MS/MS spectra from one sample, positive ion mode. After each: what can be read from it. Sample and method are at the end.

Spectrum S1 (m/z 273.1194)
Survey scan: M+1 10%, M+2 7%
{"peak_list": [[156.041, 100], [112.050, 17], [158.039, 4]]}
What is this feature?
Ion formula C10H22KN2O4+; adduct and structure open. This ion alone may not settle the call. Confidence 0.95. RT = 5.5 min Collision energy 19.
Assigned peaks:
112.050 C4H11KN+
156.041 C5H11KNO2+

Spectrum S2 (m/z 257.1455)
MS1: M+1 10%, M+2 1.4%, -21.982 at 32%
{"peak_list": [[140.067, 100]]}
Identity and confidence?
Ion formula C10H22N2NaO4+; adduct and structure open. This ion alone may not settle the call. Confidence 0.95. RT = 5.5 min Collision energy 18.
Assigned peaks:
140.067 C5H11NNaO2+

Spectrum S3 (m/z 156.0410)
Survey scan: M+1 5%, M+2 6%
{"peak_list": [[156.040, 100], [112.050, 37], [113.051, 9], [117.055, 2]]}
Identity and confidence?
Ion formula C3H11NO4P+; adduct and structure open. Confidence 0.95. RT = 5.6 min Collision energy 10.

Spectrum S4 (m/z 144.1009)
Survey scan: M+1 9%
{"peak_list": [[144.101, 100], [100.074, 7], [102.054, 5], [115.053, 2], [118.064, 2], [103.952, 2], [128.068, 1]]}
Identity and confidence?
Ion formula C7H14NO2+; adduct and structure open. Confidence 0.96. RT = 6.0 min Collision energy 9.
Assigned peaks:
100.074 C5H10NO+ (loss of C2H4O)
102.054 C4H8NO2+ (loss of C3H6)
144.101 C7H14NO2+ precursor

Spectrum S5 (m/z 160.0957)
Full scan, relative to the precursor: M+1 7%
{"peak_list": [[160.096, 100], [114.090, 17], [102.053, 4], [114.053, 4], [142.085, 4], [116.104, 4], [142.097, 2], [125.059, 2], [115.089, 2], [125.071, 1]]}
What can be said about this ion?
Likely formula C7H13NO3 ([M+H]+, ion C7H14NO3+). Confidence 0.96. RT = 6.1 min Collision energy 10.
Ranked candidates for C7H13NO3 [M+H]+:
31% 3-hydroxy-2-(prop-2-enylamino)butanoic acid, C=CCNC(C(=O)O)C(C)O
3% 2-(cyclopropylamino)-3-hydroxybutanoic acid, CC(O)C(NC1CC1)C(=O)O
66% not listed
Assigned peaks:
114.053 C5H8NO2+ (loss of C2H6O)
114.090 C6H12NO+ (loss of CH2O2)
125.059 C7H9O2+ (loss of H2O + NH3)
142.085 C7H12NO2+ (loss of H2O)
160.096 C7H14NO3+ precursor

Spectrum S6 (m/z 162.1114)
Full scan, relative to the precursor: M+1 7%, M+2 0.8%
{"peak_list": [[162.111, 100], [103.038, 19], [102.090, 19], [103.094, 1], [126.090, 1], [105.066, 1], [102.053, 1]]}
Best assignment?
Ion formula C7H16NO3+; adduct and structure open. Class: Organonitrogen compounds. Confidence 1.00. RT = 6.6 min Collision energy 10.5.
Assigned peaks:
102.090 C5H12NO+ (loss of C2H4O2)
103.038 C4H7O3+ (loss of C3H9N)
126.090 C7H12NO+ (loss of 2 H2O)
162.111 C7H16NO3+ precursor

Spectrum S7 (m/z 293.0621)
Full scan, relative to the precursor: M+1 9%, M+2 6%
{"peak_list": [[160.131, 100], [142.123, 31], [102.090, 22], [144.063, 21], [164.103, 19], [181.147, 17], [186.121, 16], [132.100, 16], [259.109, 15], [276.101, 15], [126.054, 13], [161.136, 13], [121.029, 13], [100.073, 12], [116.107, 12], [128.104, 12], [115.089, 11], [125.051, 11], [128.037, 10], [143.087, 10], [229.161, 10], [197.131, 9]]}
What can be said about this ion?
Unassigned. RT = 6.6 min Collision energy 21.

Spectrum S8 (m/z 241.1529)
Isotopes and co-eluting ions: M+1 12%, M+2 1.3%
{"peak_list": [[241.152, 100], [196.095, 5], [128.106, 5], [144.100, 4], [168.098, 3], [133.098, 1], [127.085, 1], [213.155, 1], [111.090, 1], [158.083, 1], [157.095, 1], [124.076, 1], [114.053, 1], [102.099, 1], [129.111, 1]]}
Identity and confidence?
Ion formula C12H21N2O3+; adduct and structure open. Confidence 0.95. RT = 6.7 min Collision energy 17.
Assigned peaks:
111.090 C6H11N2+
114.053 C5H8NO2+
127.085 C6H11N2O+
128.106 C7H14NO+
144.100 C7H14NO2+ (loss of C5H7NO)
158.083 C10H10N2+•
196.095 C10H14NO3+ (loss of C2H7N)
241.152 C12H21N2O3+ precursor

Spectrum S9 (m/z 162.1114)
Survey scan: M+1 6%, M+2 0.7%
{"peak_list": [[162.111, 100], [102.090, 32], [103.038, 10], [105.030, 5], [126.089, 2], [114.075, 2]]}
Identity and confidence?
Ion formula C7H16NO3+; adduct and structure open. Confidence 1.00. RT = 6.9 min Collision energy 10.5.
Assigned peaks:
102.090 C5H12NO+ (loss of C2H4O2)
103.038 C4H7O3+ (loss of C3H9N)
126.089 C7H12NO+ (loss of 2 H2O)
162.111 C7H16NO3+ precursor

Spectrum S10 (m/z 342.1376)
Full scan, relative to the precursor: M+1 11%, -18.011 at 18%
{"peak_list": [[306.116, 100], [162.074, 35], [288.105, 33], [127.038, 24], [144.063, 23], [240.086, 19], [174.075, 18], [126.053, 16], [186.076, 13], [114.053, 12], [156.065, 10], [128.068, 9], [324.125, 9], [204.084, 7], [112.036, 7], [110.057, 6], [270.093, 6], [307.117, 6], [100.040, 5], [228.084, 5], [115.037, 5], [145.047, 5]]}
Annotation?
Likely formula C12H23NO10 ([M+H]+, ion C12H24NO10+). Confidence 0.94. RT = 7.0 min Collision energy 25.
Assigned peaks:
114.053 C5H8NO2+
126.053 C6H8NO2+
127.038 C6H7O3+
162.074 C6H12NO4+
174.075 C7H12NO4+
204.084 C8H14NO5+
228.084 C10H14NO5+
288.105 C12H18NO7+ (loss of 3 H2O)
306.116 C12H20NO8+ (loss of 2 H2O)
324.125 C12H22NO9+ (loss of H2O)

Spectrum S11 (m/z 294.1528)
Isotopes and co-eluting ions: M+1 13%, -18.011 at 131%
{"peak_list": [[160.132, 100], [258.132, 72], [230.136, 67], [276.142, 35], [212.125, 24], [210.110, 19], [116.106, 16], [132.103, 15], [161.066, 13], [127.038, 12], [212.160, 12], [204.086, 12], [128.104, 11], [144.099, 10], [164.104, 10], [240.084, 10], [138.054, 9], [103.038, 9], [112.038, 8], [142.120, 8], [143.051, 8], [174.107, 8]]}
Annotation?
Likely formula C12H23NO7 ([M+H]+, ion C12H24NO7+). Confidence 0.94. RT = 7.0 min Collision energy 21.
Assigned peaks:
103.038 C4H7O3+
112.038 C5H6NO2+
116.106 C6H14NO+
127.038 C6H7O3+
138.054 C7H8NO2+
142.120 C8H16NO+
160.132 C8H18NO2+
204.086 C8H14NO5+ (loss of C4H10O2)
210.110 C11H16NO3+ (loss of CH8O4)
230.136 C11H20NO4+ (loss of CH2O2 + H2O)
258.132 C12H20NO5+ (loss of 2 H2O)
276.142 C12H22NO6+ (loss of H2O)

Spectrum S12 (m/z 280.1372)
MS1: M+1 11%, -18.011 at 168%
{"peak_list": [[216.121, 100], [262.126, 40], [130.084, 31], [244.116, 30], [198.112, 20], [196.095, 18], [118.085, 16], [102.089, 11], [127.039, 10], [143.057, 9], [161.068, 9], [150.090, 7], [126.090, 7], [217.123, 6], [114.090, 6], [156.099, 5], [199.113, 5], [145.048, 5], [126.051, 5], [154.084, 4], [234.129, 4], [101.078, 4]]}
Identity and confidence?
Likely formula C11H21NO7 ([M+H]+, ion C11H22NO7+). Class: Carboxylic acids and derivatives. Confidence 0.96. RT = 7.1 min Collision energy 20.
Ranked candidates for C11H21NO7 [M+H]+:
22% CC(C)C(NCC(=O)C(O)C(O)C(O)CO)C(=O)O
20% N-(1-Deoxy-1-fructosyl)valine, CC(C)C(NCC1(O)OC(CO)C(O)C1O)C(=O)O
19% N-(1-deoxy-fructopyranos-1-yl)-valine betaine, CC(C)C(NCC1(O)OCC(O)C(O)C1O)C(=O)O
8% CC(C)C(NC(C=O)C(O)C(O)C(O)CO)C(=O)O
31% not listed
Assigned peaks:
102.089 C5H12NO+
114.090 C6H12NO+
118.085 C5H12NO2+
126.090 C7H12NO+
127.039 C6H7O3+
130.084 C6H12NO2+
145.048 C6H9O4+
150.090 C9H12NO+
154.084 C8H12NO2+
196.095 C10H14NO3+ (loss of CH8O4)
216.121 C10H18NO4+ (loss of CH2O2 + H2O)
244.116 C11H18NO5+ (loss of 2 H2O)
262.126 C11H20NO6+ (loss of H2O)

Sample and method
Organism or sample type: Homo sapiens
MS platform: Agilent 6550 QTOF
Clinical group: unexplained infertility
Material: follicular fluid
Method: HILIC positive mode
Run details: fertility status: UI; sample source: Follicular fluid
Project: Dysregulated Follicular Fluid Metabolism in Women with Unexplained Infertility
